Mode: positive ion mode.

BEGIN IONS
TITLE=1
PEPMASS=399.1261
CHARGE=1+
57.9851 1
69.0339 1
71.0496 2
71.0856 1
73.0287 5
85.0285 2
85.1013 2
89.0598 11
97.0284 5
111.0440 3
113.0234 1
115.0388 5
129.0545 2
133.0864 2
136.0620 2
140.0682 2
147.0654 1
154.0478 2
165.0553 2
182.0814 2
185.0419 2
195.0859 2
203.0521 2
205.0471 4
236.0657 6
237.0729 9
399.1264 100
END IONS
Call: C16H24NaO10+; most likely C16H24O10 as [M+Na]+. No structure assigned. (p = 0.95). Retention time: 0.4 min.
Annotated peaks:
  399.1264 C16H24NaO10+ (precursor)
  237.0729 C10H14NaO5+
  205.0471 C9H10NaO4+
  203.0521 C6H12NaO6+
  195.0859 C7H15O6+
  185.0419 C6H10NaO5+
  165.0553 C9H9O3+
  147.0654 C6H11O4+
  133.0864 C6H13O3+
  129.0545 C6H9O3+
  115.0388 C5H7O3+
  113.0234 C5H5O3+
  111.0440 C6H7O2+
  97.0284 C5H5O2+
  89.0598 C4H9O2+
  85.1013 C6H13+
  85.0285 C4H5O2+
  73.0287 C3H5O2+
  71.0856 C5H11+
  71.0496 C4H7O+
  69.0339 C4H5O+

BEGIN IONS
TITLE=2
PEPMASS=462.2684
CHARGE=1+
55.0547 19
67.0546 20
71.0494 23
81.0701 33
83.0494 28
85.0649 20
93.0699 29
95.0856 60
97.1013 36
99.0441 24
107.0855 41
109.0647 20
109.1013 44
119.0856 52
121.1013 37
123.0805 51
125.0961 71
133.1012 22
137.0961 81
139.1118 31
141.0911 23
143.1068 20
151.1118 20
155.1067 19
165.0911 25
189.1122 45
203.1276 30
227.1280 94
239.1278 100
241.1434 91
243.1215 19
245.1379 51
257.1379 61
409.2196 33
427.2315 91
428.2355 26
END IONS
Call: C22H40NO9+; most likely C22H36O9 as [M+NH4]+. No structure assigned. (p = 0.92). Retention time: 3.1 min.
Annotated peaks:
  427.2315 C22H35O8+
  409.2196 C22H33O7+
  257.1379 C13H21O5+
  245.1379 C12H21O5+
  243.1215 C12H19O5+
  241.1434 C13H21O4+
  239.1278 C13H19O4+
  227.1280 C12H19O4+
  203.1276 C10H19O4+
  189.1122 C9H17O4+
  165.0911 C10H13O2+
  155.1067 C9H15O2+
  151.1118 C10H15O+
  143.1068 C8H15O2+
  141.0911 C8H13O2+
  139.1118 C9H15O+
  137.0961 C9H13O+
  133.1012 C10H13+
  125.0961 C8H13O+
  123.0805 C8H11O+
  121.1013 C9H13+
  119.0856 C9H11+
  109.1013 C8H13+
  109.0647 C7H9O+
  107.0855 C8H11+
  99.0441 C5H7O2+
  97.1013 C7H13+
  95.0856 C7H11+
  93.0699 C7H9+
  85.0649 C5H9O+
  83.0494 C5H7O+
  81.0701 C6H9+
  71.0494 C4H7O+
  67.0546 C5H7+
  55.0547 C4H7+

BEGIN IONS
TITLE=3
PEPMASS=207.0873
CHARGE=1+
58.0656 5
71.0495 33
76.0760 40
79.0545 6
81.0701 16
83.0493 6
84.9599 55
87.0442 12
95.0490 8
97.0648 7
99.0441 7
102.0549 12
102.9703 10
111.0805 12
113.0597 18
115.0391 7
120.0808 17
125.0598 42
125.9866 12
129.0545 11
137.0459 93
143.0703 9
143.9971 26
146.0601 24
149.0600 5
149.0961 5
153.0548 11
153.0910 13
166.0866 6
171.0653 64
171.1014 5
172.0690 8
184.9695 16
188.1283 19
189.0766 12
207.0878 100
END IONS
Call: C9H11N4O2+; most likely C9H10N4O2 as [M+H]+. No structure assigned. (p = 0.94). Retention time: 0.5 min.
Annotated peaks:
  207.0878 C9H11N4O2+ (precursor)
  189.0766 C9H9N4O+
  171.0653 C9H7N4+
  137.0459 C5H5N4O+
  125.0598 C7H9O2+
  120.0808 C8H10N+
  113.0597 C6H9O2+
  111.0805 C7H11O+
  102.0549 C4H8NO2+
  99.0441 C5H7O2+
  97.0648 C6H9O+
  95.0490 C6H7O+
  87.0442 C4H7O2+
  83.0493 C5H7O+
  81.0701 C6H9+
  79.0545 C6H7+
  71.0495 C4H7O+
  58.0656 C3H8N+

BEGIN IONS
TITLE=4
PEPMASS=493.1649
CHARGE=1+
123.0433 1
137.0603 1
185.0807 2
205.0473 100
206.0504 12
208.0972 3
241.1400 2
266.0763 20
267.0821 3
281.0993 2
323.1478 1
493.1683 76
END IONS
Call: C22H30NaO11+; most likely C22H30O11 as [M+Na]+. No structure assigned. (p = 0.96). Retention time: 1.6 min.
Chance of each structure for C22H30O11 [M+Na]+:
  0.18 COc1cc(C(O)C(CO)Oc2c(OC)cc(C(O)C(O)CO)cc2OC)cc(OC)c1O (in silico)
  0.82 not listed
Annotated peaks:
  493.1683 C22H30NaO11+ (precursor)
  205.0473 C9H10NaO4+

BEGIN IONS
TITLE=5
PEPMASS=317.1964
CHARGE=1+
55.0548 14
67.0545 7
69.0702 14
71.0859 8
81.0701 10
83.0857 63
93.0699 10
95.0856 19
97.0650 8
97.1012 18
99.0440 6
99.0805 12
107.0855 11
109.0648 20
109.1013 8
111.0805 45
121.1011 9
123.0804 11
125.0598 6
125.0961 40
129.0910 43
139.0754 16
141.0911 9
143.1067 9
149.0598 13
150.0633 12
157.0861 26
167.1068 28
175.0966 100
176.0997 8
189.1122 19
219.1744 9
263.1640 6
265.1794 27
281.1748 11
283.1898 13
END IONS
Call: C16H29O6+; most likely C16H28O6 as [M+H]+. No structure assigned. (p = 0.91). Retention time: 3.2 min.
Annotated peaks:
  281.1748 C16H25O4+
  263.1640 C16H23O3+
  219.1744 C15H23O+
  189.1122 C9H17O4+
  175.0966 C8H15O4+
  167.1068 C10H15O2+
  157.0861 C8H13O3+
  149.0598 C9H9O2+
  143.1067 C8H15O2+
  141.0911 C8H13O2+
  139.0754 C8H11O2+
  129.0910 C7H13O2+
  125.0961 C8H13O+
  125.0598 C7H9O2+
  123.0804 C8H11O+
  121.1011 C9H13+
  111.0805 C7H11O+
  109.1013 C8H13+
  109.0648 C7H9O+
  107.0855 C8H11+
  99.0805 C6H11O+
  99.0440 C5H7O2+
  97.1012 C7H13+
  97.0650 C6H9O+
  95.0856 C7H11+
  93.0699 C7H9+
  83.0857 C6H11+
  81.0701 C6H9+
  71.0859 C5H11+
  69.0702 C5H9+
  67.0545 C5H7+
  55.0548 C4H7+

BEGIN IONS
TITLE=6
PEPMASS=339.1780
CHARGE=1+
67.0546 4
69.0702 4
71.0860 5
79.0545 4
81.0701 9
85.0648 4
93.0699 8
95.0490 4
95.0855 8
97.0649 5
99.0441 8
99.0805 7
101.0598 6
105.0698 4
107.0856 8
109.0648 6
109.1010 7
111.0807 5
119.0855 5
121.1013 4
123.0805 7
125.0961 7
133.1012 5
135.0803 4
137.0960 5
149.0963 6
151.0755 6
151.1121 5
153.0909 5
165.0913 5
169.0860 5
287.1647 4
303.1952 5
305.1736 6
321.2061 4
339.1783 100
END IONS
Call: C16H28NaO6+; most likely C16H28O6 as [M+Na]+. No structure assigned. Another ion of the same compound would help confirm this. (p = 0.91). Retention time: 3.2 min.
Annotated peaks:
  339.1783 C16H28NaO6+ (precursor)
  169.0860 C9H13O3+
  165.0913 C10H13O2+
  153.0909 C9H13O2+
  151.1121 C10H15O+
  151.0755 C9H11O2+
  149.0963 C10H13O+
  137.0960 C9H13O+
  135.0803 C9H11O+
  133.1012 C10H13+
  125.0961 C8H13O+
  123.0805 C8H11O+
  121.1013 C9H13+
  119.0855 C9H11+
  111.0807 C7H11O+
  109.1010 C8H13+
  109.0648 C7H9O+
  107.0856 C8H11+
  105.0698 C8H9+
  101.0598 C5H9O2+
  99.0805 C6H11O+
  99.0441 C5H7O2+
  97.0649 C6H9O+
  95.0855 C7H11+
  95.0490 C6H7O+
  93.0699 C7H9+
  85.0648 C5H9O+
  81.0701 C6H9+
  79.0545 C6H7+
  71.0860 C5H11+
  69.0702 C5H9+
  67.0546 C5H7+

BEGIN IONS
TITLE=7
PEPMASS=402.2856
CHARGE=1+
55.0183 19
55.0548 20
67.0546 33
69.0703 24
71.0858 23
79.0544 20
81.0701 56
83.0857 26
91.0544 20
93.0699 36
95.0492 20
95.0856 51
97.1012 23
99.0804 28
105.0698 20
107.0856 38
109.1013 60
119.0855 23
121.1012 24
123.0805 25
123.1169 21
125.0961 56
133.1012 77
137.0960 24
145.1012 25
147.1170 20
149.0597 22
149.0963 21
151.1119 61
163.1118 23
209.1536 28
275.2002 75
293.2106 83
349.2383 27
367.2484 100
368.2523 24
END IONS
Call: C21H40NO6+; most likely C21H36O6 as [M+NH4]+. No structure assigned. (p = 0.97). Retention time: 3.8 min.
Annotated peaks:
  367.2484 C21H35O5+
  349.2383 C21H33O4+
  293.2106 C18H29O3+
  275.2002 C18H27O2+
  209.1536 C13H21O2+
  163.1118 C11H15O+
  151.1119 C10H15O+
  149.0963 C10H13O+
  149.0597 C9H9O2+
  147.1170 C11H15+
  145.1012 C11H13+
  137.0960 C9H13O+
  133.1012 C10H13+
  125.0961 C8H13O+
  123.1169 C9H15+
  123.0805 C8H11O+
  121.1012 C9H13+
  119.0855 C9H11+
  109.1013 C8H13+
  107.0856 C8H11+
  105.0698 C8H9+
  99.0804 C6H11O+
  97.1012 C7H13+
  95.0856 C7H11+
  95.0492 C6H7O+
  93.0699 C7H9+
  91.0544 C7H7+
  83.0857 C6H11+
  81.0701 C6H9+
  79.0544 C6H7+
  71.0858 C5H11+
  69.0703 C5H9+
  67.0546 C5H7+
  55.0548 C4H7+
  55.0183 C3H3O+

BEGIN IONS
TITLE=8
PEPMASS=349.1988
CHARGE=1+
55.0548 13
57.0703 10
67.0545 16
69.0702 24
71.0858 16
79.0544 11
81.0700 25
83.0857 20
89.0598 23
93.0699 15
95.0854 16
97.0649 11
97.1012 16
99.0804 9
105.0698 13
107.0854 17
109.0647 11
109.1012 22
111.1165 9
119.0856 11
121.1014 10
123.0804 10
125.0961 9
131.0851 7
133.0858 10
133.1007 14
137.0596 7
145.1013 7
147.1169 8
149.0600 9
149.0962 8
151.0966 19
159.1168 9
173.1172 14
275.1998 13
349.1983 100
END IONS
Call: The ion is C18H30NaO5+. Another ion of the same compound would help confirm this. (p = 0.95). Retention time: 3.8 min.
Annotated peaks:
  349.1983 C18H30NaO5+ (precursor)
  173.1172 C9H17O3+
  159.1168 C12H15+
  151.0966 C6H15O4+
  149.0962 C10H13O+
  149.0600 C9H9O2+
  147.1169 C11H15+
  145.1013 C11H13+
  137.0596 C8H9O2+
  133.1007 C10H13+
  131.0851 C10H11+
  125.0961 C8H13O+
  123.0804 C8H11O+
  121.1014 C9H13+
  119.0856 C9H11+
  111.1165 C8H15+
  109.1012 C8H13+
  109.0647 C7H9O+
  107.0854 C8H11+
  105.0698 C8H9+
  99.0804 C6H11O+
  97.1012 C7H13+
  97.0649 C6H9O+
  95.0854 C7H11+
  93.0699 C7H9+
  83.0857 C6H11+
  81.0700 C6H9+
  79.0544 C6H7+
  71.0858 C5H11+
  69.0702 C5H9+
  67.0545 C5H7+
  57.0703 C4H9+
  55.0548 C4H7+

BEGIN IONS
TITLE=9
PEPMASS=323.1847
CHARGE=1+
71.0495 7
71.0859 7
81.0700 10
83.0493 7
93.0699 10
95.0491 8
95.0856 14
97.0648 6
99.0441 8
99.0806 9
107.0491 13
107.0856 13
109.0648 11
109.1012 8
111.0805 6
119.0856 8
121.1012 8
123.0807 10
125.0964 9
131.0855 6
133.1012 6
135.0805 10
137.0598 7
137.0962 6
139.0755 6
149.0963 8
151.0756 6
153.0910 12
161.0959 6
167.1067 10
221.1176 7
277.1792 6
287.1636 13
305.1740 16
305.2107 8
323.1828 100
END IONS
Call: The ion is C18H27O5+. (p = 0.94). Retention time: 3.1 min.
Annotated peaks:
  323.1828 C18H27O5+ (precursor)
  305.1740 C18H25O4+
  287.1636 C18H23O3+
  277.1792 C17H25O3+
  221.1176 C13H17O3+
  167.1067 C10H15O2+
  161.0959 C11H13O+
  153.0910 C9H13O2+
  151.0756 C9H11O2+
  149.0963 C10H13O+
  139.0755 C8H11O2+
  137.0962 C9H13O+
  137.0598 C8H9O2+
  135.0805 C9H11O+
  133.1012 C10H13+
  131.0855 C10H11+
  125.0964 C8H13O+
  123.0807 C8H11O+
  121.1012 C9H13+
  119.0856 C9H11+
  111.0805 C7H11O+
  109.1012 C8H13+
  109.0648 C7H9O+
  107.0856 C8H11+
  107.0491 C7H7O+
  99.0806 C6H11O+
  99.0441 C5H7O2+
  97.0648 C6H9O+
  95.0856 C7H11+
  95.0491 C6H7O+
  93.0699 C7H9+
  83.0493 C5H7O+
  81.0700 C6H9+
  71.0859 C5H11+
  71.0495 C4H7O+

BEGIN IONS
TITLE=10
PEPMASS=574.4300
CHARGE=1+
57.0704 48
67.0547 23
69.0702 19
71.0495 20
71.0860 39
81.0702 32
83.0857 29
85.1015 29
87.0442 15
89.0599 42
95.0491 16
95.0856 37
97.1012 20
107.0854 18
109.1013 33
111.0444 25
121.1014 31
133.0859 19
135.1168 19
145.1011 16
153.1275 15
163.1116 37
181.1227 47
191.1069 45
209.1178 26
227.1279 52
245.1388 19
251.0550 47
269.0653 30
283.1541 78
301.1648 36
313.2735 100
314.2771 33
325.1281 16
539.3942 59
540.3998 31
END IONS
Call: C31H60NO8+; most likely C31H56O8 as [M+NH4]+. No structure assigned. (p = 0.93). Retention time: 5.3 min.
Annotated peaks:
  539.3942 C31H55O7+
  313.2735 C19H37O3+
  301.1648 C15H25O6+
  283.1541 C15H23O5+
  245.1388 C12H21O5+
  227.1279 C12H19O4+
  209.1178 C12H17O3+
  191.1069 C12H15O2+
  181.1227 C11H17O2+
  163.1116 C11H15O+
  153.1275 C10H17O+
  145.1011 C11H13+
  135.1168 C10H15+
  121.1014 C9H13+
  111.0444 C6H7O2+
  109.1013 C8H13+
  107.0854 C8H11+
  97.1012 C7H13+
  95.0856 C7H11+
  95.0491 C6H7O+
  87.0442 C4H7O2+
  85.1015 C6H13+
  83.0857 C6H11+
  81.0702 C6H9+
  71.0860 C5H11+
  71.0495 C4H7O+
  69.0702 C5H9+
  67.0547 C5H7+
  57.0704 C4H9+

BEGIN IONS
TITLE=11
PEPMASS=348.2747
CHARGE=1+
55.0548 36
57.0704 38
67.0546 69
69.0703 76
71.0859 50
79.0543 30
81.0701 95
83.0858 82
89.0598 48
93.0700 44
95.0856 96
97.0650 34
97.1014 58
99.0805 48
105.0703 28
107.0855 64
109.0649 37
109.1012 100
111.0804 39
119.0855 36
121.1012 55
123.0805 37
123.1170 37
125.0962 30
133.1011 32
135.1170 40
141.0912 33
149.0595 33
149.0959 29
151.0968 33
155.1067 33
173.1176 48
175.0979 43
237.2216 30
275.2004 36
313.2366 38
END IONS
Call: C18H38NO5+; most likely C18H34O5 as [M+NH4]+. No structure assigned. (p = 1.00). Retention time: 3.8 min.
Annotated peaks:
  313.2366 C18H33O4+
  237.2216 C16H29O+
  175.0979 C8H15O4+
  173.1176 C9H17O3+
  155.1067 C9H15O2+
  151.0968 C6H15O4+
  149.0959 C10H13O+
  149.0595 C9H9O2+
  141.0912 C8H13O2+
  135.1170 C10H15+
  133.1011 C10H13+
  125.0962 C8H13O+
  123.1170 C9H15+
  123.0805 C8H11O+
  121.1012 C9H13+
  119.0855 C9H11+
  111.0804 C7H11O+
  109.1012 C8H13+
  109.0649 C7H9O+
  107.0855 C8H11+
  105.0703 C8H9+
  99.0805 C6H11O+
  97.1014 C7H13+
  97.0650 C6H9O+
  95.0856 C7H11+
  93.0700 C7H9+
  83.0858 C6H11+
  81.0701 C6H9+
  79.0543 C6H7+
  71.0859 C5H11+
  69.0703 C5H9+
  67.0546 C5H7+
  57.0704 C4H9+
  55.0548 C4H7+

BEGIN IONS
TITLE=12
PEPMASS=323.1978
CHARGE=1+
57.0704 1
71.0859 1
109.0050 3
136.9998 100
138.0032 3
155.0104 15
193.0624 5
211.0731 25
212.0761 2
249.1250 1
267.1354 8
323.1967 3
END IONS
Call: The ion is C17H32KO3+. Another ion of the same compound would help confirm this. (p = 0.93). Retention time: 4.1 min.
Annotated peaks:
  323.1967 C17H32KO3+ (precursor)
  267.1354 C13H24KO3+
  211.0731 C9H16KO3+
  193.0624 C9H14KO2+
  155.0104 C5H8KO3+
  136.9998 C5H6KO2+

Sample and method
Source: Homo sapiens
Mass spectrometer: Q Exactive
Material: oral cavity swab
Extract: ethanol-water (9:1)
Method: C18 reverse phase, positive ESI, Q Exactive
Time: day 3
